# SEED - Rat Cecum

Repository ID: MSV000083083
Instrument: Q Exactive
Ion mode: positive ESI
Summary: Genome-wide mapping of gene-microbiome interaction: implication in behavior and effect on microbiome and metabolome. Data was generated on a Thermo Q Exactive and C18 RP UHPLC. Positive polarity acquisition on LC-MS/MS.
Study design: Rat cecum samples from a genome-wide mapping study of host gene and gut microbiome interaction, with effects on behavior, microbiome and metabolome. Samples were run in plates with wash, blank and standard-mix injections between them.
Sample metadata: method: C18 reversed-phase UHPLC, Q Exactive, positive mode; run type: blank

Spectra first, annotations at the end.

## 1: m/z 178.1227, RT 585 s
178.1226 = 100 (C11H16NO+ (precursor));
119.0493 = 54 (C8H7O+ (loss of C3H9N));
58.0655 = 21 (C3H8N+ (loss of C8H8O));
88.0215 = 7;
91.0542 = 6 (C7H7+ (loss of C4H9NO));
155.9749 = 6;
96.9377 = 4;
140.9507 = 4
## 2: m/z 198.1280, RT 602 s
91.0542 = 100 (C7H7+ (loss of C7H9N));
115.9642 = 41;
74.0967 = 21;
198.1277 = 13 (C14H16N+ (precursor));
133.9746 = 6;
74.9380 = 5;
113.9637 = 4;
99.9661 = 3;
65.8926 = 3
## 3: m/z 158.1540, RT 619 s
158.1540 = 100 (C9H20NO+ (precursor));
102.0914 = 44 (C5H12NO+ (loss of C4H8));
117.9595 = 19;
57.0704 = 11 (C4H9+ (loss of C5H11NO));
76.9332 = 6;
135.9702 = 6;
94.9435 = 2;
115.9643 = 2;
103.0947 = 1;
116.1069 = 1;
116.9615 = 1;
116.9681 = 1;
74.9379 = 1
## 4: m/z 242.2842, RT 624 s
242.2840 = 100 (C16H36N+ (precursor));
71.0858 = 26 (C5H11+ (loss of C11H25N));
57.0703 = 21 (C4H9+ (loss of C12H27N));
130.1590 = 13 (C8H20N+ (loss of C8H16));
226.0810 = 12;
103.0218 = 2;
139.8447 = 2;
121.9437 = 2;
200.0894 = 2
## 5: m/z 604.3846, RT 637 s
177.1275 = 100 (C12H17O+);
207.1017 = 58 (C12H15O3+);
263.1637 = 55 (C16H23O3+);
87.0441 = 40 (C4H7O2+);
121.0645 = 15 (C8H9O+);
163.0753 = 5 (C10H11O2+);
264.1660 = 5;
178.1305 = 3;
103.0928 = 2;
112.9401 = 2;
108.1150 = 2
## 6: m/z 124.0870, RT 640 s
124.0869 = 100 (C6H10N3+ (precursor));
83.0606 = 5 (C4H7N2+ (loss of C2H3N));
84.0445 = 4;
107.0604 = 2 (C6H7N2+ (loss of NH3));
84.0557 = 1 (C3H6N3+ (loss of C3H4));
81.0699 = 1;
116.9718 = 1;
82.0653 = 1 (C5H8N+ (loss of CH2N2));
106.0652 = 1
## 7: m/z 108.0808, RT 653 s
108.0807 = 100 (C7H10N+ (precursor));
67.0546 = 5 (C5H7+ (loss of C2H3N));
81.0699 = 1 (C6H9+ (loss of HCN));
91.0545 = 1 (C7H7+ (loss of NH3));
105.9267 = 1

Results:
1 (178.1227): Ion formula C11H16NO+; adduct and structure open.
Candidates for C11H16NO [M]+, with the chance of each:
- (3-formylphenyl)methyl-trimethylazanium, C[N+](C)(C)Cc1cccc(C=O)c1: 17%
- (2-formylphenyl)methyl-trimethylazanium, C[N+](C)(C)Cc1ccccc1C=O: 17%
- trimethyl(phenacyl)azanium, C[N+](C)(C)CC(=O)c1ccccc1: 16%
- (4-formylphenyl)methyl-trimethylazanium, C[N+](C)(C)Cc1ccc(C=O)cc1: 4%
- none of these: 46%
2 (198.1280): Ion formula C14H16N+; adduct and structure open. Likely class: Benzene and substituted derivatives.
3 (158.1540): Ion C9H20NO+, likely [M+H]+ of C9H19NO; structure open.
4 (242.2842): Ion formula C16H36N+; adduct and structure open. Likely class: Organonitrogen compounds.
5 (604.3846): Cc1cc(CCC(=O)OCCOCCOCCOC(=O)CCc2cc(C)c(O)c(C(C)(C)C)c2)cc(C(C)(C)C)c1O or a close isomer (C34H50O8, [M+NH4]+). Likely class: Benzene and substituted derivatives.
Candidates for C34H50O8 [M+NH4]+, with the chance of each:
- Cc1cc(CCC(=O)OCCOCCOCCOC(=O)CCc2cc(C)c(O)c(C(C)(C)C)c2)cc(C(C)(C)C)c1O: 43%
- none of these: 57%
6 (124.0870): Ion formula C6H10N3+; adduct and structure open. Likely class: Diazines.
7 (108.0808): Ion formula C7H10N+; adduct and structure open.
